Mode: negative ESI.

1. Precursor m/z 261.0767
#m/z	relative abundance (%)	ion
74.0247	24
116.0353	13
132.0456	9
137.0244	16	C7H5O3-
149.0607	10	C9H9O2-
177.0555	14	C10H9O3- (loss of C4H4O2)
203.0349	11	C11H7O4- (loss of C3H6O)
204.0425	21	C11H8O4-•
219.0659	63	C12H11O4- (loss of C2H2O)
261.0762	100	C14H13O5- (precursor)
Ion C14H13O5-, likely [M-H]- of C14H14O5; structure open. CE 27.5.

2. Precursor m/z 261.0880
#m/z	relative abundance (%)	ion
59.0137	7	C2H3O2-
70.0298	9	C3H4NO-
74.0247	100	C2H4NO2-
98.0248	24	C4H4NO2-
116.0354	52	C4H6NO3-
128.0355	7	C5H6NO3-
132.0455	35	C8H6NO-
144.0455	7	C9H6NO-
201.0669	13	C11H9N2O2- (loss of C2H4O2)
261.0880	22	C13H13N2O4- (precursor)
Ion formula C13H13N2O4-; adduct and structure open. CE 27.5.

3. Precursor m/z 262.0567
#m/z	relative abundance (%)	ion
70.0298	11	C3H4NO-
70.9062	11
71.0138	9	C3H3O2-
85.0295	63	C4H5O2-
96.0456	100	C5H6NO-
126.0195	26	C5H4NO3-
129.0191	14	C5H5O4-
142.0147	35	C5H4NO4-
158.0456	14	C6H8NO4-
202.0358	9	C7H8NO6- (loss of C2H4O2)
Ion C9H12NO8-, likely [M-H]- of C9H13NO8; structure open. CE 27.5.
Candidates for C9H13NO8 [M-H]-, with the chance of each: Ascorbalamic acid, O=C(O)C1CC(O)(C2(O)OCC(O)C2O)C(=O)N1: 0.26 | O=C1NC(=O)C(C2OC(CO)C(O)C(O)C2O)O1: 0.05 | none of these: 0.69

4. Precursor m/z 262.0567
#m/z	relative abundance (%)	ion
69.8834	6
70.0297	9	C3H4NO-
85.0295	57	C4H5O2-
87.0451	7	C4H7O2-
96.0455	100	C5H6NO-
97.0296	8	C5H5O2-
128.0354	7	C5H6NO3-
129.0193	14	C5H5O4-
142.0146	30	C5H4NO4-
158.0460	17	C6H8NO4-
Ion C9H12NO8-, likely [M-H]- of C9H13NO8; structure open. CE 27.5.
Candidates for C9H13NO8 [M-H]-, with the chance of each: Ascorbalamic acid, O=C(O)C1CC(O)(C2(O)OCC(O)C2O)C(=O)N1: 0.27 | O=C1NC(=O)C(C2OC(CO)C(O)C(O)C2O)O1: 0.05 | none of these: 0.68

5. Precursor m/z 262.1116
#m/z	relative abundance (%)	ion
69.9844	1
87.0274	3
131.0536	2
133.0693	100	C6H13OS-
134.0733	2
262.1118	8	C11H20NO4S- (precursor)
Ion C11H20NO4S-, likely [M-H]- of C11H21NO4S; structure open. Class: Carboxylic acids and derivatives. CE 27.5.

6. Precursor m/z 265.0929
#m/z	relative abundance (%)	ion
59.0138	55	C2H3O2-
71.0138	23	C3H3O2-
85.0295	27	C4H5O2-
89.0244	27	C3H5O3-
101.0244	16	C4H5O3-
103.0401	37	C4H7O3-
113.0245	12	C5H5O3-
117.0558	21	C5H9O3-
119.0349	11	C4H7O4-
265.0927	100	C10H17O8- (precursor)
Ion C10H17O8-, likely [M-H]- of C10H18O8; structure open. Class: Organooxygen compounds. CE 27.5.
Candidates for C10H18O8 [M-H]-, with the chance of each: CC(C)(OC1OC(CO)C(O)C(O)C1O)C(=O)O: 0.23 | none of these: 0.77

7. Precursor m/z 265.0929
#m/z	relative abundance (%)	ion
59.0138	87	C2H3O2-
71.0138	31	C3H3O2-
85.0295	27	C4H5O2-
89.0245	33	C3H5O3-
101.0246	15	C4H5O3-
113.0246	12	C5H5O3-
117.0558	100	C5H9O3-
119.0349	13	C4H7O4-
179.0703	6
265.0943	16	C10H17O8- (precursor)
Ion C10H17O8-, likely [M-H]- of C10H18O8; structure open. Class: Organooxygen compounds. CE 27.5.
Candidates for C10H18O8 [M-H]-, with the chance of each: CC(C)(OC1OC(CO)C(O)C(O)C1O)C(=O)O: 0.23 | none of these: 0.77

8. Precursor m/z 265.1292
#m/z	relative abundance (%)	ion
59.0138	60	C2H3O2-
71.0138	100	C3H3O2-
73.0295	37	C3H5O2-
83.0139	17	C4H3O2-
85.0295	52	C4H5O2-
99.0088	17	C4H3O3-
101.0244	95	C4H5O3-
113.0245	45	C5H5O3-
161.0456	45	C6H9O5-
265.1292	20	C11H21O7- (precursor)
Ion formula C11H21O7-; adduct and structure open. Class: Fatty Acyls. CE 27.5.

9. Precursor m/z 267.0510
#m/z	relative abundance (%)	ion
57.0345	19	C3H5O-
59.0137	5	C2H3O2-
71.0139	4
72.9931	5	C2HO3-
83.0140	2
96.9602	7
101.0245	100	C4H5O3-
121.0296	36	C7H5O2-
145.0143	81	C5H5O5-
267.0507	4	C12H11O7- (precursor)
Ion formula C12H11O7-; adduct and structure open. Class: Benzene and substituted derivatives. CE 27.5.

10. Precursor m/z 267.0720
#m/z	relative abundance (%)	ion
59.0138	30	C2H3O2-
71.0138	40	C3H3O2-
75.0087	17	C2H3O3-
85.0295	38	C4H5O2-
87.0088	18	C3H3O3-
89.0245	12	C3H5O3-
96.9602	7
99.0087	12	C4H3O3-
113.0245	50	C5H5O3-
267.0721	100	C9H15O9- (precursor)
Ion C9H15O9-, likely [M-H]- of C9H16O9; structure open. CE 27.5.
Candidates for C9H16O9 [M-H]-, with the chance of each: O=C(O)C1OC(OCC(O)CO)C(O)C(O)C1O (in silico): 0.06 | O=C(O)C1OC(C(O)C(O)CO)C(O)C(O)C1O: 0.05 | O=C(O)C1OC(OC(CO)CO)C(O)C(O)C1O (in silico): 0.04 | none of these: 0.85

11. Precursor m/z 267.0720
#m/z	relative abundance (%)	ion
59.0138	32	C2H3O2-
71.0138	43	C3H3O2-
75.0087	18	C2H3O3-
85.0295	34	C4H5O2-
87.0088	18	C3H3O3-
89.0245	11	C3H5O3-
95.0138	7	C5H3O2-
99.0089	9	C4H3O3-
113.0245	46	C5H5O3-
267.0720	100	C9H15O9- (precursor)
Ion C9H15O9-, likely [M-H]- of C9H16O9; structure open. CE 27.5.
Candidates for C9H16O9 [M-H]-, with the chance of each: O=C(O)C1OC(OCC(O)CO)C(O)C(O)C1O (in silico): 0.06 | O=C(O)C1OC(C(O)C(O)CO)C(O)C(O)C1O: 0.05 | O=C(O)C1OC(OC(CO)CO)C(O)C(O)C1O (in silico): 0.04 | none of these: 0.85

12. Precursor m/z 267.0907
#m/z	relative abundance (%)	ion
59.0137	2
79.9573	3
96.9601	100	HO4S-
225.1131	4
267.0905	66	C10H19O6S- (precursor)
Ion C10H19O6S-, likely [M-H]- of C10H20O6S; structure open. CE 27.5.

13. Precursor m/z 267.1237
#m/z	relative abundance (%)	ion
57.0344	3
59.0138	100	C2H3O2-
71.0502	3
87.0086	2
96.9602	4
161.1337	3
207.1020	2
223.1339	39	C13H19O3- (loss of CO2)
224.1368	2
267.1242	4	C14H19O5- (precursor)
Ion C14H19O5-, likely [M-H]- of C14H20O5; structure open. CE 27.5.

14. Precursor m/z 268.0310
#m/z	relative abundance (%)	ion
59.0137	8	C2H3O2-
61.9883	100
96.9600	6
102.0276	4
113.0244	5	C5H5O3-
124.0409	5
174.9766	5
208.0238	5
The ion is best explained as C7H10NO10-. CE 27.5.

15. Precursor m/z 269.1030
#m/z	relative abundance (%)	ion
87.0088	100	C3H3O3-
96.9602	3
121.0295	14	C7H5O2-
125.0243	4
166.0635	73	C9H10O3-•
167.0665	2
169.0142	4	C7H5O5-
181.0870	46	C10H13O3- (loss of C3H4O3)
182.0903	2
269.1028	15	C13H17O6- (precursor)
Ion formula C13H17O6-; adduct and structure open. CE 27.5.

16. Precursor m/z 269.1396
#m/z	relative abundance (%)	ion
57.0344	3
59.0138	100	C2H3O2-
99.0452	12	C5H7O2-
165.1283	9	C11H17O-
207.1388	16	C13H19O2- (loss of CH2O3)
209.1182	44	C12H17O3- (loss of C2H4O2)
210.1218	3
225.1495	29	C13H21O3- (loss of CO2)
251.1288	9	C14H19O4- (loss of H2O)
269.1393	61	C14H21O5- (precursor)
Ion formula C14H21O5-; adduct and structure open. CE 27.5.

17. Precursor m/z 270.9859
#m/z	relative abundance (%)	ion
68.0252	11
71.0138	8	C3H3O2-
78.9189	8
78.9591	50	O3P-
87.0087	3
96.9696	100	H2O4P-
99.0089	3
124.9875	3
142.9986	65	C5H3O5-
173.0089	18	C6H5O6- (loss of H3PO4)
Ion C6H8O10P-, likely [M-H]- of C6H9O10P; structure open. CE 27.5.
Candidates for C6H9O10P [M-H]-, with the chance of each: O=C1OC(C(O)(CO)OP(=O)(O)O)C(O)=C1O: 0.10 | O=C1OC(C(O)CO)C(O)=C1OOP(=O)(O)O: 0.05 | O=C1OC(CO)(C(O)OP(=O)(O)O)C(O)=C1O (in silico): 0.05 | O=C1OC(OP(=O)(O)O)(C(O)CO)C(O)=C1O (in silico): 0.03 | none of these: 0.77

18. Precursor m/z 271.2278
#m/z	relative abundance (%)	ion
108.0217	1
125.0243	1
213.0561	4
223.2063	5	C15H27O- (loss of CH4O2)
225.2223	65	C15H29O- (loss of CH2O2)
226.2250	4
241.0507	5
253.2174	1
256.0740	7
271.2278	100	C16H31O3- (precursor)
Ion formula C16H31O3-; adduct and structure open. Class: Fatty Acyls. CE 27.5.

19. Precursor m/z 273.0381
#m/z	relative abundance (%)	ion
78.9590	100	O3P-
85.0296	5	C4H5O2-
96.9602	23
96.9696	8	H2O4P-
110.9853	35	CH4O4P-
191.0562	32	C7H11O6- (loss of H3O3P)
195.0150	3
198.9053	3
241.0116	11	C6H10O8P- (loss of CH4O)
273.0371	71	C7H14O9P- (precursor)
Ion C7H14O9P-, likely [M-H]- of C7H15O9P; structure open. CE 27.5.
Candidates for C7H15O9P [M-H]-, with the chance of each: COP(=O)(O)OC1C(O)C(O)C(O)C(O)C1O: 0.41 | COP(=O)(O)OCC1OC(O)C(O)C(O)C1O: 0.12 | COP(=O)(O)OC1OC(CO)C(O)C(O)C1O: 0.07 | COC1OC(COP(=O)(O)O)C(O)C(O)C1O: 0.04 | none of these: 0.36

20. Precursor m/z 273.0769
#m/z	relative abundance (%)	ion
81.0346	34	C5H5O-
83.0138	9	C4H3O2-
93.0347	5	C6H5O- (*c1ccc(O)cc1)
119.0502	31	C8H7O- (*CCc1ccc(O)cc1)
123.0452	46	C7H7O2-
125.0244	14	C6H5O3- (*c1c(O)cc(O)cc1O)
151.0037	5
167.0349	100	C8H7O4- (*CC(=O)c1c(O)cc(O)cc1O)
179.0351	5	C9H7O4- (*CCC(=O)c1c(O)cc(O)cc1O)
273.0769	76	C15H13O5- (precursor)
Neutral formula C15H14O5 ([M-H]-); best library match phloretin, SMILES O=C(CCc1ccc(O)cc1)c1c(O)cc(O)cc1O. Class: Linear 1,3-diarylpropanoids. CE 27.5.

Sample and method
Species named by the depositors: Calliandra haematocephala
Instrument: Q Exactive
Title: Reference metabolome of Calliandra haematocephala, several tissues, redundant spectra removed
